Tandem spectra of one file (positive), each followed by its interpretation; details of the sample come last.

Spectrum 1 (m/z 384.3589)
strong (>30%): 198.1860 [C12H24NO+]
medium (5-30%): 170.1546 [C10H20NO+] 199.1889 268.1352 269.1373
weak (<5%): 171.1570 197.2014 223.1313 226.2168 [C14H28NO+] 254.2487 366.3477 367.3339 384.3594 [C22H46N3O2+ (precursor)]
Interpretation: Ion C22H46N3O2+, likely [M+H]+ of C22H45N3O2; structure open. Class: Fatty Acyls. Retention time: 17.9 min.
Ranked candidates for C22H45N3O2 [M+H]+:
  0.12 CCCCCCCCCC(=O)NCCNCCNC(=O)CCCCCCC (in silico)
  0.88 none of these

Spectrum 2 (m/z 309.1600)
strong (>30%): 184.0999 [C12H12N2+•]
medium (5-30%): 150.0919 [C9H12NO+] 183.0919 [C12H11N2+] 185.1034 309.1607 [C19H21N2O2+ (precursor)]
weak (<5%): 267.1494 268.1940 280.1920 291.1500 [C19H19N2O+ loss of H2O]
Interpretation: Ion C19H21N2O2+, likely [M+H]+ of C19H20N2O2; structure open. Retention time: 18.0 min.

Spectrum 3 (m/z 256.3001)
strong (>30%): 256.3006 [C17H38N+ (precursor)]
medium (5-30%): 71.0857 [C5H11+] 144.1751 [C9H22N+]
weak (<5%): 57.0700 [C4H9+] 69.0695 72.0889 131.0018 133.0344 145.1782 149.0125 203.1139 221.1239
Interpretation: The ion is C17H38N+. Class: Organonitrogen compounds. Retention time: 18.1 min.

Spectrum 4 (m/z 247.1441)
strong (>30%): 201.1392 [C13H17N2+ loss of CH2O2]
medium (5-30%): 145.0760 [C9H9N2+] 202.1427 247.1449 [C14H19N2O2+ (precursor)]
weak (<5%): 87.0261 120.0813 131.0016 133.0767 159.0925 [C10H11N2+ loss of C4H8O2]
Interpretation: The ion is C14H19N2O2+. Retention time: 18.2 min.

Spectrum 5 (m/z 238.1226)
strong (>30%): 210.1281 [C15H16N+ loss of CO] 238.1233 [C16H16NO+ (precursor)]
medium (5-30%): 131.0021 196.1126 [C14H14N+ loss of C2H2O] 211.1315 223.0992
weak (<5%): 72.0443 72.0811 81.0696 [C6H9+] 93.0700 95.0857 100.9907 112.9921 119.0860 147.0807 149.0124 167.9946 190.1236 192.1385 193.1600 194.0957 196.0773 197.1284 210.0927 220.1124 [C16H14N+ loss of H2O] 223.0486 226.2181 236.1274
Interpretation: Ion formula probably C16H16NO+. Retention time: 18.2 min.

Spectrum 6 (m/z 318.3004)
strong (>30%): 270.2801 [C17H36NO+ loss of CH4O2] 318.3010 [C18H40NO3+ (precursor)]
medium (5-30%): 74.0599 [C3H8NO+] 88.0758 [C4H10NO+] 122.0809 [C4H12NO3+] 210.1292 271.2838
weak (<5%): 72.0808 86.0602 118.0864 [C5H12NO2+] 131.0014 135.0304 194.0827 211.1312 229.0161 238.1230 256.2642 [C16H34NO+ loss of C2H6O2] 259.1389 271.1444 275.1140 289.1306 300.2899 [C18H38NO2+ loss of H2O] 316.3201
Interpretation: The ion is C18H40NO3+. Retention time: 18.3 min.
Ranked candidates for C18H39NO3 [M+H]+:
  0.27 N,N-bis(2-hydroxyethyl)tetradecan-1-amine oxide, CCCCCCCCCCCCCC[N+]([O-])(CCO)CCO
  0.73 none of these

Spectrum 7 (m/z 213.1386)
strong (>30%): 122.0840 [C7H10N2+•] 213.1392 [C14H17N2+ (precursor)]
medium (5-30%): 123.0874 135.0919 [C8H11N2+ loss of C6H6] 193.0764 211.0870
weak (<5%): 70.0651 [C4H8N+] 86.0966 91.0543 121.0764 169.0763 198.1156 199.0365
Interpretation: Ion C14H17N2+, likely [M+H]+ of C14H16N2; structure open. Class: Pyridines and derivatives. Retention time: 18.5 min.
Ranked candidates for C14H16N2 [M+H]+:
  0.16 6-methyl-2-(2-phenylethyl)pyridin-3-amine, Cc1ccc(N)c(CCc2ccccc2)n1
  0.03 4-methyl-2-(2-phenylethyl)pyridin-3-amine, Cc1ccnc(CCc2ccccc2)c1N
  0.81 none of these

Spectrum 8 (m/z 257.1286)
strong (>30%): 187.0871 [C11H11N2O+ loss of C4H6O] 200.0712 [C12H10NO2+ (piece *C1=CC(=O)C(Nc2ccccc2)=CC1=O)] 215.0819 [C12H11N2O2+ loss of C3H6] 257.1290 [C15H17N2O2+ (precursor)]
medium (5-30%): 58.0651 [C3H8N+] 131.0018 170.0603 [C11H8NO+ loss of C4H9NO] 172.0764 [C11H10NO+ loss of C4H7NO] 188.0907 198.0557 [C12H8NO2+ (piece *C1=CC(=O)C(Nc2ccccc2)=CC1=O)] 201.0784 [C12H11NO2+•] 216.0882
weak (<5%): 70.0654 93.0572 94.0652 [C6H8N+ (piece *Nc1ccccc1)] 123.0439 [C7H7O2+] 149.0126 164.0706 [C9H10NO2+ (piece *C1=CC(=O)C(NC(C)C)=CC1=O)] 172.2067 182.0603 185.1058 197.1082 199.0625 214.0743 217.0923 229.1346 [C14H17N2O+ loss of CO] 255.1487
Interpretation: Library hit: IPPD-Q; C15H16N2O2; [M+H]+; CC(C)NC1=CC(=O)C(Nc2ccccc2)=CC1=O. Isomers are not excluded. Retention time: 18.7 min.

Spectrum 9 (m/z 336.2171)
strong (>30%): 136.0760 [C8H10NO+] 165.0552 [C9H9O3+] 182.0819 [C9H12NO3+]
medium (5-30%): 71.0855 [C5H11+] 81.0699 [C6H9+] 85.1015 [C6H13+] 95.0858 [C7H11+] 119.0493 [C8H7O+] 123.0441 [C7H7O2+] 131.0018 137.0791 147.0443 [C9H7O2+] 151.0084 169.0193 244.9957 263.0063
weak (<5%): 89.0595 91.0546 [C7H7+] 94.0651 96.0443 127.1120 146.0605 149.0128 166.0585 183.0862 192.0658 235.2179 334.2761
Interpretation: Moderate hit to C10:0 N-Acyl Tyrosine, CCCCCCCCCC(=O)NC(Cc1ccc(O)cc1)C(=O)O; C19H29NO4 as [M+H]+. The formula is firmer than the structure. Retention time: 18.8 min.

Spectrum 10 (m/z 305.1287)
strong (>30%): 290.1058 [C18H14N2O2+•] 305.1292 [C19H17N2O2+ (precursor)]
medium (5-30%): 212.0712 [C13H10NO2+ loss of C6H7N] 213.0792 [C13H11NO2+•] 277.1353 [C18H17N2O+ loss of CO] 287.1183 [C19H15N2O+ loss of H2O] 291.1087
weak (<5%): 70.0655 [C4H8N+] 71.0861 77.0057 95.0857 109.0648 [C7H9O+] 127.0755 [C7H11O2+] 131.0027 138.0409 142.0656 [C10H8N+] 160.0761 [C10H10NO+] 162.0912 [C10H12NO+] 180.1021 184.0760 [C12H10NO+] 185.0845 196.0760 202.0863 [C12H12NO2+] 214.0833 218.1173 228.0904 242.1544 259.1232 [C18H15N2+ loss of CH2O2] 260.1656 263.2051 272.0946 [C18H12N2O+•] 273.0998 285.1030 286.1097 288.1229 289.0989 [C18H13N2O2+ loss of CH4]
Interpretation: Ion C19H17N2O2+, likely [M+H]+ of C19H16N2O2; structure open. Retention time: 18.9 min.
Ranked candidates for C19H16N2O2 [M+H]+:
  0.07 2,5-dianilino-3-methylcyclohexa-2,5-diene-1,4-dione, CC1=C(Nc2ccccc2)C(=O)C=C(Nc2ccccc2)C1=O
  0.05 3,5-dianilino-2-methylcyclohexa-2,5-diene-1,4-dione, CC1=C(Nc2ccccc2)C(=O)C(Nc2ccccc2)=CC1=O
  0.88 none of these

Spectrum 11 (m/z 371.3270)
strong (>30%): 268.2642 [C17H34NO+] 282.2798 [C18H36NO+ loss of C3H7NO2]
medium (5-30%): 111.0443 [C6H7O2+] 187.0969 269.2676 283.2832
weak (<5%): 71.0604 352.3333
Interpretation: The ion is C21H43N2O3+. Retention time: 19.1 min.

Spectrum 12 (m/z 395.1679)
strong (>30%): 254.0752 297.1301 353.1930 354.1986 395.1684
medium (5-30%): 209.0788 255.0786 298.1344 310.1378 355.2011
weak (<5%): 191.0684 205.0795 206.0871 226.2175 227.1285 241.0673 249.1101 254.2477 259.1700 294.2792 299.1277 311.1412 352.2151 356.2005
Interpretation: Not annotated. Retention time: 19.1 min.

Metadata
Acquired on: maXis
Preparation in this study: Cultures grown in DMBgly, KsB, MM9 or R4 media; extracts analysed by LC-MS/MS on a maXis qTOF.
Run type: medium control
Medium: R4
Study: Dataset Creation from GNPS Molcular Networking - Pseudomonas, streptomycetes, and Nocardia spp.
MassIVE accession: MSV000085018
